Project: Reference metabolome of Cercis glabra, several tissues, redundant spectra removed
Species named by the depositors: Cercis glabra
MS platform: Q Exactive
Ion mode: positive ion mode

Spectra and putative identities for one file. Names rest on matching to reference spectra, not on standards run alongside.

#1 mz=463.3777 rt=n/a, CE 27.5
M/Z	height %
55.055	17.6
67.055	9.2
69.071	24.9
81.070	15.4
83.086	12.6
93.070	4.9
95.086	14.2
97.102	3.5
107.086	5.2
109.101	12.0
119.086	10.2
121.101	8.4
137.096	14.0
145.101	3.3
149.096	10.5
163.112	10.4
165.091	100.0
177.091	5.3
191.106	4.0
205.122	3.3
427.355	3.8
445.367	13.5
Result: The ion is C29H51O4+. Class: Prenol lipids.
Peak formulas, by exact mass: 55.055 C4H7+; 67.055 C5H7+; 69.071 C5H9+; 81.070 C6H9+; 83.086 C6H11+; 93.070 C7H9+; 95.086 C7H11+; 107.086 C8H11+; 109.101 C8H13+; 119.086 C9H11+; 121.101 C9H13+; 137.096 C9H13O+; 149.096 C10H13O+; 163.112 C11H15O+; 165.091 C10H13O2+; 177.091 C11H13O2+; 191.106 C12H15O2+; 445.367 C29H49O3+

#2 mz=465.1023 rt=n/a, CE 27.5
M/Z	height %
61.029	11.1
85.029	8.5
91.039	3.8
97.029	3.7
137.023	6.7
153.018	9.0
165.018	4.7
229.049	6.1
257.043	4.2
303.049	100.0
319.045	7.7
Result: Level 2: Hyperoside | C21H20O12 | [M+H]+ | O=c1c(OC2OC(CO)C(O)C(O)C2O)c(-c2ccc(O)c(O)c2)oc2cc(O)cc(O)c12 Could also be Isoquercitroside (O=c1c(OC2OC(C(O)CO)C(O)C2O)c(-c2ccc(O)c(O)c2)oc2cc(O)cc(O)c12).
Peak formulas, by exact mass: 61.029 C2H5O2+; 85.029 C4H5O2+; 91.039 C3H7O3+; 97.029 C5H5O2+; 137.023 C7H5O3+; 153.018 C7H5O4+; 165.018 C8H5O4+; 229.049 C13H9O4+; 257.043 C14H9O5+; 303.049 C15H11O7+

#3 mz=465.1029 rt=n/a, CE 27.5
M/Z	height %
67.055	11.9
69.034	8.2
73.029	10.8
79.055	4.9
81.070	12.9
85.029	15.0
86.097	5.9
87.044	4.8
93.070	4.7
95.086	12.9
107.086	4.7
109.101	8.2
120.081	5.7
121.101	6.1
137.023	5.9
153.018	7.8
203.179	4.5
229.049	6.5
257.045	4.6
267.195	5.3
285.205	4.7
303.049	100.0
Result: [M+H]+ of C21H20O12. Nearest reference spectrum Hyperoside, O=c1c(OC2OC(CO)C(O)C(O)C2O)c(-c2ccc(O)c(O)c2)oc2cc(O)cc(O)c12; the fit is partial, so an isomer is as likely. Alternative with the same formula: Isoquercitroside (O=c1c(OC2OC(C(O)CO)C(O)C2O)c(-c2ccc(O)c(O)c2)oc2cc(O)cc(O)c12). Class: Flavonoids.
Peak formulas, by exact mass: 69.034 C4H5O+; 73.029 C3H5O2+; 85.029 C4H5O2+; 137.023 C7H5O3+; 153.018 C7H5O4+; 229.049 C13H9O4+; 257.045 C14H9O5+; 303.049 C15H11O7+

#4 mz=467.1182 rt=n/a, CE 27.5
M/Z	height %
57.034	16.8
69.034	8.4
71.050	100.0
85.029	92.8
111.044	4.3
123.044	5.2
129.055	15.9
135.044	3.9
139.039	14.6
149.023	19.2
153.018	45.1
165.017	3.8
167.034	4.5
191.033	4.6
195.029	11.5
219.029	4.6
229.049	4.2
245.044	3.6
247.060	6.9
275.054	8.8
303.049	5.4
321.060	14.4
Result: C21H23O12+; most likely C21H22O12 as [M+H]+. No structure assigned. Class: Flavonoids.
Peak formulas, by exact mass: 57.034 C3H5O+; 69.034 C4H5O+; 71.050 C4H7O+; 85.029 C4H5O2+; 111.044 C6H7O2+; 123.044 C7H7O2+; 129.055 C6H9O3+; 139.039 C7H7O3+; 149.023 C8H5O3+; 153.018 C7H5O4+; 167.034 C8H7O4+; 191.033 C10H7O4+; 195.029 C9H7O5+; 219.029 C11H7O5+; 229.049 C13H9O4+; 247.060 C13H11O5+; 303.049 C15H11O7+; 321.060 C15H13O8+
Candidates for C21H22O12 [M+H]+, with the chance of each: CC1OC(OC2C(=O)c3c(O)cc(O)cc3OC2c2cc(O)c(O)c(O)c2)C(O)C(O)C1O (0.47); CC1(O)CC(O)C(O)C(OC2C(=O)c3c(O)cc(O)cc3OC2c2cc(O)c(O)c(O)c2)O1 (0.04); none of these (0.49)

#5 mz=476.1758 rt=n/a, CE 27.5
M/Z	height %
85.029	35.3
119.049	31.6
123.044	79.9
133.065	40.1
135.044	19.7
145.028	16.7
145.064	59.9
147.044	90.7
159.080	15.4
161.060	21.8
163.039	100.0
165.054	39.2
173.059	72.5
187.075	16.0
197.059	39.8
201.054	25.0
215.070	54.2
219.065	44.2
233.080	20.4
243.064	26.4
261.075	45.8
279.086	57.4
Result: C20H30NO12+; most likely C20H26O12 as [M+NH4]+. No structure assigned.
Peak formulas, by exact mass: 85.029 C4H5O2+; 119.049 C8H7O+; 123.044 C7H7O2+; 133.065 C9H9O+; 135.044 C8H7O2+; 145.028 C9H5O2+; 145.064 C10H9O+; 147.044 C9H7O2+; 159.080 C11H11O+; 161.060 C10H9O2+; 163.039 C9H7O3+; 165.054 C9H9O3+; 173.059 C11H9O2+; 187.075 C12H11O2+; 197.059 C13H9O2+; 201.054 C12H9O3+; 215.070 C13H11O3+; 219.065 C12H11O4+; 243.064 C14H11O4+; 261.075 C14H13O5+; 279.086 C14H15O6+

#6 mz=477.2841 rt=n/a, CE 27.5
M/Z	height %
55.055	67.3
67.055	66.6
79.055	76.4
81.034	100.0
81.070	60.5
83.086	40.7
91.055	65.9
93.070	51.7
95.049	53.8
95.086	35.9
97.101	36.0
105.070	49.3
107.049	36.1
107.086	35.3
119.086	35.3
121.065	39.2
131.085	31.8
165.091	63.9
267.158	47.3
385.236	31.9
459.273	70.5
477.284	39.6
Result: The ion is C27H41O7+.
Peak formulas, by exact mass: 55.055 C4H7+; 67.055 C5H7+; 79.055 C6H7+; 81.034 C5H5O+; 81.070 C6H9+; 83.086 C6H11+; 91.055 C7H7+; 93.070 C7H9+; 95.049 C6H7O+; 95.086 C7H11+; 97.101 C7H13+; 105.070 C8H9+; 107.049 C7H7O+; 107.086 C8H11+; 119.086 C9H11+; 121.065 C8H9O+; 131.085 C10H11+; 165.091 C10H13O2+; 267.158 C15H23O4+; 385.236 C24H33O4+; 459.273 C27H39O6+; 477.284 C27H41O7+ precursor

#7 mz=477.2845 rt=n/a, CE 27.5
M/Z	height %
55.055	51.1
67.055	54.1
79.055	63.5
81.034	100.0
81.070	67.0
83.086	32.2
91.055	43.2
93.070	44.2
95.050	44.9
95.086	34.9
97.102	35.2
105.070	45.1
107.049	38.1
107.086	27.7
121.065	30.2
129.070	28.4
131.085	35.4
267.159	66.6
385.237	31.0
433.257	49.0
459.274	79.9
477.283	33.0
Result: The ion is C27H41O7+.
Peak formulas, by exact mass: 55.055 C4H7+; 67.055 C5H7+; 79.055 C6H7+; 81.034 C5H5O+; 81.070 C6H9+; 83.086 C6H11+; 91.055 C7H7+; 93.070 C7H9+; 95.050 C6H7O+; 95.086 C7H11+; 97.102 C7H13+; 105.070 C8H9+; 107.049 C7H7O+; 107.086 C8H11+; 121.065 C8H9O+; 129.070 C10H9+; 131.085 C10H11+; 267.159 C15H23O4+; 385.237 C24H33O4+; 433.257 C25H37O6+; 459.274 C27H39O6+; 477.283 C27H41O7+ precursor

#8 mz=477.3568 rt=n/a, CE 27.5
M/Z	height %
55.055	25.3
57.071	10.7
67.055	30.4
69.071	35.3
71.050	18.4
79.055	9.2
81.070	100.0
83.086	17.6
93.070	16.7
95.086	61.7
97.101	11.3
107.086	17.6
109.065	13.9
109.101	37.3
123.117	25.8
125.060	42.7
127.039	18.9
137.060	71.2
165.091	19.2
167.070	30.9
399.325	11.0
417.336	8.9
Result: The ion is C29H49O5+.
Peak formulas, by exact mass: 55.055 C4H7+; 57.071 C4H9+; 67.055 C5H7+; 69.071 C5H9+; 71.050 C4H7O+; 79.055 C6H7+; 81.070 C6H9+; 83.086 C6H11+; 93.070 C7H9+; 95.086 C7H11+; 97.101 C7H13+; 107.086 C8H11+; 109.065 C7H9O+; 109.101 C8H13+; 123.117 C9H15+; 125.060 C7H9O2+; 127.039 C6H7O3+; 137.060 C8H9O2+; 165.091 C10H13O2+; 167.070 C9H11O3+; 399.325 C27H43O2+; 417.336 C27H45O3+
